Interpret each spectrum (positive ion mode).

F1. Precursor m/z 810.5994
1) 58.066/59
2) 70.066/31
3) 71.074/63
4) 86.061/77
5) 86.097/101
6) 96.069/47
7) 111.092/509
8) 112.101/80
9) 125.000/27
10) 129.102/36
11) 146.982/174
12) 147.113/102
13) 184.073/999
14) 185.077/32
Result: Lipid PC 38:4 (C46H84NO8P, [M+H]+); chains and positions are not fixed. (p = 1.00). Elutes at 492 s.

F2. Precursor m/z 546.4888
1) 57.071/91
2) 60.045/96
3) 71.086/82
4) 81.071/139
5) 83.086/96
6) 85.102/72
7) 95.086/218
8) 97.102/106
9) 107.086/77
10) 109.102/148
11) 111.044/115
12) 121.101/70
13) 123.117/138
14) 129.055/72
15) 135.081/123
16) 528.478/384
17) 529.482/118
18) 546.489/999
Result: Ion formula probably C35H64NO3+. (p = 0.55). Elutes at 444 s.

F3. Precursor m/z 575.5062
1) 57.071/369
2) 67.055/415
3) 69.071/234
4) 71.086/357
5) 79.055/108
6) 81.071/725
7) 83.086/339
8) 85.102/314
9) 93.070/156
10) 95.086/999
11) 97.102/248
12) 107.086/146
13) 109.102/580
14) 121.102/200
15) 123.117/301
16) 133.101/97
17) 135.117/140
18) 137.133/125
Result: C37H67O4+; most likely C37H68O5 as [M+H-H2O]+. No structure assigned. Likely class: Glycerolipids. (p = 0.95). Elutes at 511 s.

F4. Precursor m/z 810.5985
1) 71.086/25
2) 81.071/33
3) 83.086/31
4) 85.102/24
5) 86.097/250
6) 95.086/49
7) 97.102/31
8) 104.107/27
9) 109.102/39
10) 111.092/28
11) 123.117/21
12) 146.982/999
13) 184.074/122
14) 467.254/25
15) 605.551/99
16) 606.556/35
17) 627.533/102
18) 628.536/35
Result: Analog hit: PC 34:1 | [M+Na]+ | delta +28.0313 | +C2H4. Ion C44H86NNaO8P+, neutral C44H86NO8P. Likely change: C2H4 more (chain two carbons longer, or two methyls). Treat the relationship as a lead only. Elutes at 514 s.

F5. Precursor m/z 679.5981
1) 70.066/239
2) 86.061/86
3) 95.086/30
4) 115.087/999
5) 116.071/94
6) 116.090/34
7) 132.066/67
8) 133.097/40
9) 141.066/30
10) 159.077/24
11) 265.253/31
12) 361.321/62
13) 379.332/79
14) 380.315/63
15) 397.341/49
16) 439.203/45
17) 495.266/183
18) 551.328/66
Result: C41H79N2O5+; most likely C41H78N2O5 as [M+H]+. No structure assigned. Likely class: Carboxylic acids and derivatives. (p = 0.95). Elutes at 498 s.
Possible structures for C41H78N2O5 [M+H]+ (probability): CCCCCCCCC=CCCCCCCCC(=O)OC(CCCCCCCCCCCCCCC)CC(=O)NC(CCCN)C(=O)O (in silico) 13%; CCCCCCCCC=CCCCCCCCC(=O)OC(CCCCCCCCC)CCCCCCCC(=O)NC(CCCN)C(=O)O 6%; CCCCCCCCC=CCCCCCCCC(=O)OC(CCCCCC)CCCCCCCCCCC(=O)NC(CCCN)C(=O)O (in silico) 3%; something else 78%

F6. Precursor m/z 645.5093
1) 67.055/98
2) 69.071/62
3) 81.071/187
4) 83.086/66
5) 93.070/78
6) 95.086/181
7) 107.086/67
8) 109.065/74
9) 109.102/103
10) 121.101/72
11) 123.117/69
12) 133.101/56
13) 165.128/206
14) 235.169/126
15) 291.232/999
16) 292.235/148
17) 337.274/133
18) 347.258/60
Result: C40H69O6+; most likely C40H68O6 as [M+H]+. No structure assigned. (p = 0.97). Elutes at 482 s.

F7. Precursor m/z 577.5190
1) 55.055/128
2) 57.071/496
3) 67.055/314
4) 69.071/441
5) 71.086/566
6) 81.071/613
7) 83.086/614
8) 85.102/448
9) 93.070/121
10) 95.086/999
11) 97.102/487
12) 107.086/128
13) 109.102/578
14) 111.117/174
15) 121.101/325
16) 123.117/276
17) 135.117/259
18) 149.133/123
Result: Ion formula probably C37H69O4+. Elutes at 529 s.

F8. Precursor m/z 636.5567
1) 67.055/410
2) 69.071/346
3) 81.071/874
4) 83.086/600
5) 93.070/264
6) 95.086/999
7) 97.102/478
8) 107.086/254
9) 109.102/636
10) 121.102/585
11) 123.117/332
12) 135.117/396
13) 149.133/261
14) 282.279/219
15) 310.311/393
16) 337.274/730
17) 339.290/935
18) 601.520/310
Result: The ion is C39H74NO5+. Likely class: Glycerolipids. (p = 1.00). Elutes at 509 s.

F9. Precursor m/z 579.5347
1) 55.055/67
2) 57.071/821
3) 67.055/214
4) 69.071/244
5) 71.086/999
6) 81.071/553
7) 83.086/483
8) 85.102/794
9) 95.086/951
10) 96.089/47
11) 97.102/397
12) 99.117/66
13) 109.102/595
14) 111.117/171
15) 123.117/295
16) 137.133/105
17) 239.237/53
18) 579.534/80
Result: The ion is C37H71O4+. Likely class: Glycerolipids. (p = 1.00). Elutes at 548 s.

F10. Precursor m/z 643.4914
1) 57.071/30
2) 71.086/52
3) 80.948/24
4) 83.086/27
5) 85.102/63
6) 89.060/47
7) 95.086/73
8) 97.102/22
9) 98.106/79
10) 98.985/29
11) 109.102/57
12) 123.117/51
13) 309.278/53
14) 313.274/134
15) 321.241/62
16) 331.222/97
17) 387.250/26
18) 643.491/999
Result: C38H68NaO6+; most likely C38H68O6 as [M+Na]+. No structure assigned. (p = 0.97). Elutes at 501 s.

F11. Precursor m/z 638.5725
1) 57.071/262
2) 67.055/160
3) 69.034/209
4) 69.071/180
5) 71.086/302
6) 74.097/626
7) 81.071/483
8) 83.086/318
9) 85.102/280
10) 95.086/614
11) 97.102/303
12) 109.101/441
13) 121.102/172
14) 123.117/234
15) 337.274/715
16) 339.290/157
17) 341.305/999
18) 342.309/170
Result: The ion is C39H76NO5+. Likely class: Glycerolipids. (p = 1.00). Elutes at 538 s.

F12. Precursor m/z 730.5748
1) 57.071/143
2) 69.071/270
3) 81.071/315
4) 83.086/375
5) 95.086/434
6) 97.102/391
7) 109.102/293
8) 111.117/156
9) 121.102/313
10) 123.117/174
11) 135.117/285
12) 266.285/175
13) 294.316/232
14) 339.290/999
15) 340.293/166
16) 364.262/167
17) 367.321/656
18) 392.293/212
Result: The ion is C41H81NO7P+. (p = 1.00). Elutes at 531 s.

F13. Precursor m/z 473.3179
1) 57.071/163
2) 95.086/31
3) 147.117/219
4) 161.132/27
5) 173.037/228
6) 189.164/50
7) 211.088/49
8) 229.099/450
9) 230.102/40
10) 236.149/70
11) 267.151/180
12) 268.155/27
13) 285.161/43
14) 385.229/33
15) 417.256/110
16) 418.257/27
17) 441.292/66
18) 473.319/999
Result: C29H46O3P+; most likely C29H45O3P as [M+H]+. No structure assigned. Likely class: Benzene and substituted derivatives. (p = 0.96). Elutes at 474 s.
Possible structures for C29H45O3P [M+H]+ (probability): bis(2,4-ditert-butylphenyl) methyl phosphite, COP(Oc1ccc(C(C)(C)C)cc1C(C)(C)C)Oc1ccc(C(C)(C)C)cc1C(C)(C)C 30%; bis(2-butan-2-yl-4-butylphenyl) methyl phosphite, CCCCc1ccc(OP(OC)Oc2ccc(CCCC)cc2C(C)CC)c(C(C)CC)c1 8%; CC(C)(C)c1ccc(OP(C)(=O)Oc2ccc(C(C)(C)C)cc2C(C)(C)C)c(C(C)(C)C)c1 7%; bis[4-tert-butyl-2-(2-methylpropyl)phenyl] methyl phosphite, COP(Oc1ccc(C(C)(C)C)cc1CC(C)C)Oc1ccc(C(C)(C)C)cc1CC(C)C 5%; something else 50%

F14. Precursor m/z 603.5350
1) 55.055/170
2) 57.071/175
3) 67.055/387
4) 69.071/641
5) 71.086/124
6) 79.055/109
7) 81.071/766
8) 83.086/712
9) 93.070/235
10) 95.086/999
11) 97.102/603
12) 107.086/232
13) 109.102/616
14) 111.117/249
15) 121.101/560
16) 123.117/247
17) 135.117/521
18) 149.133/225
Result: C39H71O4+; most likely C39H72O5 as [M+H-H2O]+. No structure assigned. Likely class: Glycerolipids. (p = 0.95). Elutes at 476 s.

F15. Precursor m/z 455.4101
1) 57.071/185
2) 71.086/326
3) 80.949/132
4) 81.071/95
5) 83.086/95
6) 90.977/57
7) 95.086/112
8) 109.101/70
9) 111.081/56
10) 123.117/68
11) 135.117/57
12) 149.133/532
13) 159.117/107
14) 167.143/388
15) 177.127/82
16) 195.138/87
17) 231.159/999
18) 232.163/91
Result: The ion is C28H55O4+. Likely class: Fatty Acyls. (p = 0.98). Elutes at 449 s.

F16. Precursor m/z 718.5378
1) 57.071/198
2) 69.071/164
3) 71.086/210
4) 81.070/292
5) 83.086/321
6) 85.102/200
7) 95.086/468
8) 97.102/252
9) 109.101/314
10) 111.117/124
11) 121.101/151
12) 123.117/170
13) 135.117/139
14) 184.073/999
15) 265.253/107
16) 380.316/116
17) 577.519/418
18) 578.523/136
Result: The ion is C39H77NO8P+. Likely class: Glycerophospholipids. (p = 1.00). Elutes at 498 s.

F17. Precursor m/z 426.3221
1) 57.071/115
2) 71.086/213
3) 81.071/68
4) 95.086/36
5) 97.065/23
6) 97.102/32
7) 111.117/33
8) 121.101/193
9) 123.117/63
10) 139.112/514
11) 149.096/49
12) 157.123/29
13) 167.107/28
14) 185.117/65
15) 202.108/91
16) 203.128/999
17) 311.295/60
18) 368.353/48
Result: The ion is best explained as C24H44NO5+. Elutes at 439 s.

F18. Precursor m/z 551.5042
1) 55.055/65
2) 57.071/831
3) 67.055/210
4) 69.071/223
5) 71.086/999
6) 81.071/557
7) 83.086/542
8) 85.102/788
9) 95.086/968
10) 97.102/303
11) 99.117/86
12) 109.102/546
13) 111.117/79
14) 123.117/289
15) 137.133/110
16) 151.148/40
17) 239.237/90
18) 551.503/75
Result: The ion is C35H67O4+. Likely class: Glycerolipids. (p = 1.00). Elutes at 531 s.

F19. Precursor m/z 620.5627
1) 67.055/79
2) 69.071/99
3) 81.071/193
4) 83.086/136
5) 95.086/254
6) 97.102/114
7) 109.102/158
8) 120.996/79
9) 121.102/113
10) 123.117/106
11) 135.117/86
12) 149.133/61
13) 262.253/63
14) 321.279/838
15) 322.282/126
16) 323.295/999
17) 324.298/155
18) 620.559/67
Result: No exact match. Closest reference: DG 36:3 ([M+NH4]+ 636.5562), shifted by -15.9949 (-O). Likely C39H70O4, observed as [M+NH4]+. The scaffold is a hypothesis. Elutes at 545 s.

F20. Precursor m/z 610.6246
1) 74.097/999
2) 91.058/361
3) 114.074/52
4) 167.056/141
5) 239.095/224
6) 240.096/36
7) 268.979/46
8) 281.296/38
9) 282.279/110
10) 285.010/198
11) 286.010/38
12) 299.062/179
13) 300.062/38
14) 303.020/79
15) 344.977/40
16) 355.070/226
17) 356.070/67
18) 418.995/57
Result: No confident match or formula. Elutes at 506 s.

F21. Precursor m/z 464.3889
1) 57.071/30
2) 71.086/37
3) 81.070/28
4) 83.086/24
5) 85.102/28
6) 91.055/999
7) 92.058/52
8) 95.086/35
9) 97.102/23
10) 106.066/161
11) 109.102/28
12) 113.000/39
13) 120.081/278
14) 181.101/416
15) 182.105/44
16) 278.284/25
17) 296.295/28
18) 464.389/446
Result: The ion is C32H50NO+. (p = 1.00). Elutes at 463 s.

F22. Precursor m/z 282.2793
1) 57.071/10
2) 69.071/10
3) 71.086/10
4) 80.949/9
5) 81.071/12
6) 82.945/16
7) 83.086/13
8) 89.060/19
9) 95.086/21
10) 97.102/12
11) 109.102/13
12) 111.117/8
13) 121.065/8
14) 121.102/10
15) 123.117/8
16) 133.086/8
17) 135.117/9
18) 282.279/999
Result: The ion is C18H36NO+. (p = 0.97). Elutes at 508 s.

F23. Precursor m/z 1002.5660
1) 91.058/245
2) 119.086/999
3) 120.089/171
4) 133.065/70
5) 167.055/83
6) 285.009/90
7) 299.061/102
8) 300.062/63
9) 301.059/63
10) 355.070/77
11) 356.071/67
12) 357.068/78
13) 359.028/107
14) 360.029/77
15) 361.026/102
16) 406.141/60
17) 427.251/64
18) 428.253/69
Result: No confident match or formula. Elutes at 467 s.

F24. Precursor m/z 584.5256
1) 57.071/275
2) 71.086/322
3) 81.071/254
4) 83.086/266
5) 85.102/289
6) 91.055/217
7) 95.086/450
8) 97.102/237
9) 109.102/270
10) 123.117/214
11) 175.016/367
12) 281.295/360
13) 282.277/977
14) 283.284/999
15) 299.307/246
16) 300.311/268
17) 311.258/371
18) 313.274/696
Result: diacylglycerol; DG 16:0_16:1; C35H66O5; [M+NH4]+. Elutes at 513 s.

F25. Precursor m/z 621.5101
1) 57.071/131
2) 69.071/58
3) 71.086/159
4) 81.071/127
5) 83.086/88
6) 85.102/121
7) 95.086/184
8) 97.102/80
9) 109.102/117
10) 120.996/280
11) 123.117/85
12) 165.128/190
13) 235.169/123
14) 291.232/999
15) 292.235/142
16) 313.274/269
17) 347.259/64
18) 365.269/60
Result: C38H69O6+; most likely C38H68O6 as [M+H]+. No structure assigned. (p = 0.98). Elutes at 501 s.

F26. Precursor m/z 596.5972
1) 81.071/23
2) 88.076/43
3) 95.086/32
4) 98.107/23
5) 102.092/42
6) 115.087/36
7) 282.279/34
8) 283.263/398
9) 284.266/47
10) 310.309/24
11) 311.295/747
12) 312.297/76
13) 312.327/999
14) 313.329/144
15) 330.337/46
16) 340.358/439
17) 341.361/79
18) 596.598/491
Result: The ion is C38H78NO3+. Likely class: Fatty Acyls. (p = 1.00). Elutes at 528 s.

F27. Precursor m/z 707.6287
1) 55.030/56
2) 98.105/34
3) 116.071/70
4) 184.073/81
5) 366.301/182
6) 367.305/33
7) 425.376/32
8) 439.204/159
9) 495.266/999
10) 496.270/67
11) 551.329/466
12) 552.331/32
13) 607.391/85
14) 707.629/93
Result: No confident match or formula. Elutes at 495 s.

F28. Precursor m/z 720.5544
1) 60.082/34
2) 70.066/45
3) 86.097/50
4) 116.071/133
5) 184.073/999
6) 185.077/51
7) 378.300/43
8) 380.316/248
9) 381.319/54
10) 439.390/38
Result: Fragments are those of a phosphatidylcholine. Mass fits PC 31:0, C39H78NO8P, as [M+H]+. Elutes at 484 s.

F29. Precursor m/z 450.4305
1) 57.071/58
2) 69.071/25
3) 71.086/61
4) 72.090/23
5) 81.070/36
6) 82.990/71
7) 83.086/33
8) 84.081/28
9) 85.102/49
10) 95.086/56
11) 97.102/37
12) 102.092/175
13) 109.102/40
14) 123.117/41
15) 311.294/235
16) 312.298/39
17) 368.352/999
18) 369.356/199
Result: The ion is C29H56NO2+. (p = 0.97). Elutes at 473 s.

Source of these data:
Sample origin: Mus musculus
MS platform: Q Exactive Plus
This injection: material: cells; treatment: imidacloprid; strain: Neuro-2a
Title: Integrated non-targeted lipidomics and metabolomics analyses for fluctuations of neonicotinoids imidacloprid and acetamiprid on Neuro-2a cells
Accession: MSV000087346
